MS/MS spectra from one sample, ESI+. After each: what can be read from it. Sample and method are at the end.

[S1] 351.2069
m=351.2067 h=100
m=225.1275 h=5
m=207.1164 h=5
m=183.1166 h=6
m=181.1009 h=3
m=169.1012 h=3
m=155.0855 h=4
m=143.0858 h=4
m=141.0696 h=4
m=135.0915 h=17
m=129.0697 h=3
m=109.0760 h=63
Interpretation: Ion formula C22H27N2O2+; adduct and structure open. Observed at 3.7 min.
Peak formulas, by exact mass: 109.0760 C6H9N2+ | 129.0697 C10H9+ | 135.0915 C8H11N2+ | 141.0696 C11H9+ | 143.0858 C11H11+ | 155.0855 C12H11+ (loss of C10H16N2O2) | 169.1012 C13H13+ (loss of C9H14N2O2) | 181.1009 C14H13+ (loss of C8H14N2O2) | 183.1166 C14H15+ (loss of C8H12N2O2) | 207.1164 C16H15+ (loss of C6H12N2O2) | 225.1275 C16H17O+ (loss of C6H10N2O) | 351.2067 C22H27N2O2+ precursor

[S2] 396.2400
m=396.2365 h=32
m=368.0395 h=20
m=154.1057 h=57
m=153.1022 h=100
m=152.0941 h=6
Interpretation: Not annotated. Observed at 3.8 min.

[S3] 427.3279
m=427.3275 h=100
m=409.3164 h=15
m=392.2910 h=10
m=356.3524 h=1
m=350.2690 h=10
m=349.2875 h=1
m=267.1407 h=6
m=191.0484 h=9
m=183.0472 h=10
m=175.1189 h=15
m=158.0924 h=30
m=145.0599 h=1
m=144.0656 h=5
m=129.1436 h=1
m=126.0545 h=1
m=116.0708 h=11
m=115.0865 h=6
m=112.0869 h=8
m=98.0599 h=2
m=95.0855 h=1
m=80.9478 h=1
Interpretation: Likely formula C22H42N4O4 ([M+H]+, ion C22H43N4O4+). Likely class: Carboxylic acids and derivatives. Observed at 3.8 min.
Peak formulas, by exact mass: 95.0855 C7H11+ | 98.0599 C5H8NO+ | 112.0869 C5H10N3+ | 115.0865 C5H11N2O+ | 116.0708 C5H10NO2+ | 126.0545 C6H8NO2+ | 144.0656 C6H10NO3+ | 158.0924 C6H12N3O2+ | 175.1189 C6H15N4O2+ | 350.2690 C21H36NO3+ (loss of CH7N3O) | 392.2910 C22H38N3O3+ (loss of H2O + NH3) | 409.3164 C22H41N4O3+ (loss of H2O) | 427.3275 C22H43N4O4+ precursor

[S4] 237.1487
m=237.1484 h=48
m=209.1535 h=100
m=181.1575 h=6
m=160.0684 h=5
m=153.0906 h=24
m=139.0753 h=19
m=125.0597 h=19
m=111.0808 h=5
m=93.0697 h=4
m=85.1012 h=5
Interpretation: Ion formula C14H21O3+; adduct and structure open. Observed at 3.9 min.
Peak formulas, by exact mass: 85.1012 C6H13+ (loss of C8H8O3) | 93.0697 C7H9+ (loss of C7H12O3) | 111.0808 C7H11O+ (loss of C7H10O2) | 125.0597 C7H9O2+ (loss of C7H12O) | 139.0753 C8H11O2+ (loss of C6H10O) | 153.0906 C9H13O2+ (loss of C5H8O) | 181.1575 C12H21O+ (loss of C2O2) | 209.1535 C13H21O2+ (loss of CO) | 237.1484 C14H21O3+ precursor

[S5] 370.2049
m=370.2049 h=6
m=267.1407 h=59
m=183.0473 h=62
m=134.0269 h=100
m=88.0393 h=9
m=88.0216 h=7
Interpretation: Likely formula C19H31NO4S ([M+H]+, ion C19H32NO4S+). Likely class: Carboxylic acids and derivatives. Observed at 3.9 min.
Peak formulas, by exact mass: 88.0216 C3H6NS+ | 88.0393 C3H6NO2+ | 134.0269 C4H8NO2S+ | 183.0473 C9H11O2S+ (loss of C10H21NO2) | 267.1407 C15H23O2S+ (loss of C4H9NO2) | 370.2049 C19H32NO4S+ precursor

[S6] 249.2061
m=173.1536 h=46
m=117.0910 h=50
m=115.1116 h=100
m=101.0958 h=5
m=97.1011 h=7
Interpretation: Likely formula C13H28O4 ([M+H]+, ion C13H29O4+). Likely class: Organooxygen compounds. Observed at 3.9 min.
Structure candidates for C13H28O4 [M+H]+, most likely first: Tri(propylene glycol) butyl ether, CCCCOCC(C)OCC(C)OCC(C)O: 0.30 | 2-[2-(2-butoxypropoxy)propoxy]propan-1-ol, CCCCOC(C)COC(C)COC(C)CO: 0.08 | 1-[1-(2-butoxypropoxy)propan-2-yloxy]propan-2-ol, CCCCOC(C)COCC(C)OCC(C)O: 0.04 | other: 0.58
Peak formulas, by exact mass: 97.1011 C7H13+ (loss of C6H16O4) | 101.0958 C6H13O+ (loss of C7H16O3) | 115.1116 C7H15O+ (loss of C6H14O3) | 117.0910 C6H13O2+ (loss of C7H16O2) | 173.1536 C10H21O2+ (loss of C3H8O2)

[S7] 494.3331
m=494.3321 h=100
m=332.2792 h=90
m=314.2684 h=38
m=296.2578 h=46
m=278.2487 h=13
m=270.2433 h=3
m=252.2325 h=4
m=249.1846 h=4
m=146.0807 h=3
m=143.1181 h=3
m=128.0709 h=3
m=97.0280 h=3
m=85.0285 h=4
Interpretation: Likely formula C24H47NO9 ([M+H]+, ion C24H48NO9+). Likely class: Fatty Acyls. Observed at 3.8 min.
Peak formulas, by exact mass: 85.0285 C4H5O2+ | 249.1846 C16H25O2+ | 252.2325 C16H30NO+ | 296.2578 C18H34NO2+ (loss of C6H14O7) | 314.2684 C18H36NO3+ (loss of C6H12O6) | 332.2792 C18H38NO4+ (loss of C6H10O5) | 494.3321 C24H48NO9+ precursor

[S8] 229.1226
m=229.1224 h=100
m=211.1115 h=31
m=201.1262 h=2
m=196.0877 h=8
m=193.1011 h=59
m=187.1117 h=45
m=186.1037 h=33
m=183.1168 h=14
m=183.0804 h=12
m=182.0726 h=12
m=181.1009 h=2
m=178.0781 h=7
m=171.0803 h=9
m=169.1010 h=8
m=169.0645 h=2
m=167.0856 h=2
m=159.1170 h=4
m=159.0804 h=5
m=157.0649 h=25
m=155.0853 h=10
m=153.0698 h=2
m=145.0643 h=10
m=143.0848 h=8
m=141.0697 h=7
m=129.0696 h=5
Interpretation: Ion formula C15H17O2+; adduct and structure open. Observed at 3.9 min.
Peak formulas, by exact mass: 129.0696 C10H9+ (loss of C5H8O2) | 141.0697 C11H9+ (loss of C4H8O2) | 143.0848 C11H11+ (loss of C4H6O2) | 145.0643 C10H9O+ (loss of C5H8O) | 155.0853 C12H11+ (loss of C3H6O2) | 157.0649 C11H9O+ (loss of C4H8O) | 159.0804 C11H11O+ (loss of C4H6O) | 159.1170 C12H15+ (loss of C3H2O2) | 169.1010 C13H13+ (loss of C2H4O2) | 171.0803 C12H11O+ (loss of C3H6O) | 178.0781 C14H10+• | 182.0726 C13H10O+• | 183.0804 C13H11O+ (loss of C2H6O) | 183.1168 C14H15+ (loss of CH2O2) | 186.1037 C13H14O+• | 187.1117 C13H15O+ (loss of C2H2O) | 193.1011 C15H13+ (loss of 2 H2O) | 196.0877 C14H12O+• | 211.1115 C15H15O+ (loss of H2O) | 229.1224 C15H17O2+ precursor

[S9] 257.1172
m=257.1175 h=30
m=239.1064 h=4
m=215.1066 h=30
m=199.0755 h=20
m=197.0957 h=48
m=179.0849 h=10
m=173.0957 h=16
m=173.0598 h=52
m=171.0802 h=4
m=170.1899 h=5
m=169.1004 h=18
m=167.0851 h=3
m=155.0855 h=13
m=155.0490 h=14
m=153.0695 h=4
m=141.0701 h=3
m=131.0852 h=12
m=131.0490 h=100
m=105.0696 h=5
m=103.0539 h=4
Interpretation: Ion formula C16H17O3+; adduct and structure open. Observed at 3.7 min.
Peak formulas, by exact mass: 105.0696 C8H9+ (loss of C8H8O3) | 131.0490 C9H7O+ (loss of C7H10O2) | 131.0852 C10H11+ (loss of C6H6O3) | 153.0695 C12H9+ (loss of C4H8O3) | 155.0490 C11H7O+ (loss of C5H10O2) | 155.0855 C12H11+ (loss of C4H6O3) | 169.1004 C13H13+ (loss of C3H4O3) | 173.0598 C11H9O2+ (loss of C5H8O) | 173.0957 C12H13O+ (loss of C4H4O2) | 179.0849 C14H11+ (loss of C2H6O3) | 197.0957 C14H13O+ (loss of C2H4O2) | 199.0755 C13H11O2+ (loss of C3H6O) | 215.1066 C14H15O2+ (loss of C2H2O) | 257.1175 C16H17O3+ precursor

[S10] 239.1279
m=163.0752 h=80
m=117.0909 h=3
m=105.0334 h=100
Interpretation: Likely formula C13H18O4 ([M+H]+, ion C13H19O4+). Likely class: Benzene and substituted derivatives. Observed at 3.7 min.
Peak formulas, by exact mass: 105.0334 C7H5O+ (loss of C6H14O3) | 163.0752 C10H11O2+ (loss of C3H8O2)

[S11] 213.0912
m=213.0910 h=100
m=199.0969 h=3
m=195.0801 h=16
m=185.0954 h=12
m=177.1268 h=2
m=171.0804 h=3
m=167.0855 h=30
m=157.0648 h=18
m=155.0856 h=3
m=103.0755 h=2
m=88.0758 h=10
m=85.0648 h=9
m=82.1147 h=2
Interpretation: Ion formula C14H13O2+; adduct and structure open. Observed at 3.8 min.
Peak formulas, by exact mass: 155.0856 C12H11+ (loss of C2H2O2) | 157.0648 C11H9O+ (loss of C3H4O) | 167.0855 C13H11+ (loss of CH2O2) | 171.0804 C12H11O+ (loss of C2H2O) | 185.0954 C13H13O+ (loss of CO) | 195.0801 C14H11O+ (loss of H2O) | 213.0910 C14H13O2+ precursor

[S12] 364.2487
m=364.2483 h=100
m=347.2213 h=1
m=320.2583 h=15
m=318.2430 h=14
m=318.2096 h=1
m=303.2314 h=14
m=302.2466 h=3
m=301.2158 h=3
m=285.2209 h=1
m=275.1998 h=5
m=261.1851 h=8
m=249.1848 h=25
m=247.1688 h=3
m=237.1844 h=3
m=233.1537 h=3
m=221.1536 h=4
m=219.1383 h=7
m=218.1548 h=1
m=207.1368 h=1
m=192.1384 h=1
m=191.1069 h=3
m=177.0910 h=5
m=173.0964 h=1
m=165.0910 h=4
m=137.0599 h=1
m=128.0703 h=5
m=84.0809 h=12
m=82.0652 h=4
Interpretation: Ion formula C21H34NO4+; adduct and structure open. Observed at 3.9 min.
Peak formulas, by exact mass: 82.0652 C5H8N+ | 84.0809 C5H10N+ | 128.0703 C6H10NO2+ | 137.0599 C8H9O2+ | 165.0910 C10H13O2+ (loss of C11H21NO2) | 173.0964 C12H13O+ (loss of C9H21NO3) | 177.0910 C11H13O2+ (loss of C10H21NO2) | 191.1069 C12H15O2+ (loss of C9H19NO2) | 192.1384 C12H18NO+ (loss of C9H16O3) | 207.1368 C13H19O2+ (loss of C8H15NO2) | 218.1548 C14H20NO+ (loss of C7H14O3) | 219.1383 C14H19O2+ (loss of C7H15NO2) | 221.1536 C14H21O2+ (loss of C7H13NO2) | 233.1537 C15H21O2+ (loss of C6H13NO2) | 237.1844 C15H25O2+ (loss of C6H9NO2) | 247.1688 C16H23O2+ (loss of C5H11NO2) | 249.1848 C16H25O2+ (loss of C5H9NO2) | 261.1851 C17H25O2+ (loss of C4H9NO2) | 275.1998 C18H27O2+ (loss of C3H7NO2) | 285.2209 C20H29O+ (loss of CH5NO3) | 301.2158 C20H29O2+ (loss of CH5NO2) | 302.2466 C20H32NO+ (loss of CH2O3) | 303.2314 C20H31O2+ (loss of CH3NO2) | 318.2430 C20H32NO2+ (loss of CH2O2) | 320.2583 C20H34NO2+ (loss of CO2) | 347.2213 C21H31O4+ (loss of NH3) | 364.2483 C21H34NO4+ precursor

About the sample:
Organism or sample type: Pseudomonas
Instrument: Q Exactive
Study design: Bioactivity-guided fractionation of a crude Pseudomonas extract. The extract was separated by solid-phase extraction steps and numbered fractions, which were analysed by LC-MS/MS.
Preparation in this study: Crude Pseudomonas extract fractionated by SPE (20-100%) and numbered chromatographic fractions; LC-MS/MS on a Q Exactive.
This injection: fraction: 9
Project: Fractions Pseudomonas
Tags: Bioactivity guided fractionation
Repository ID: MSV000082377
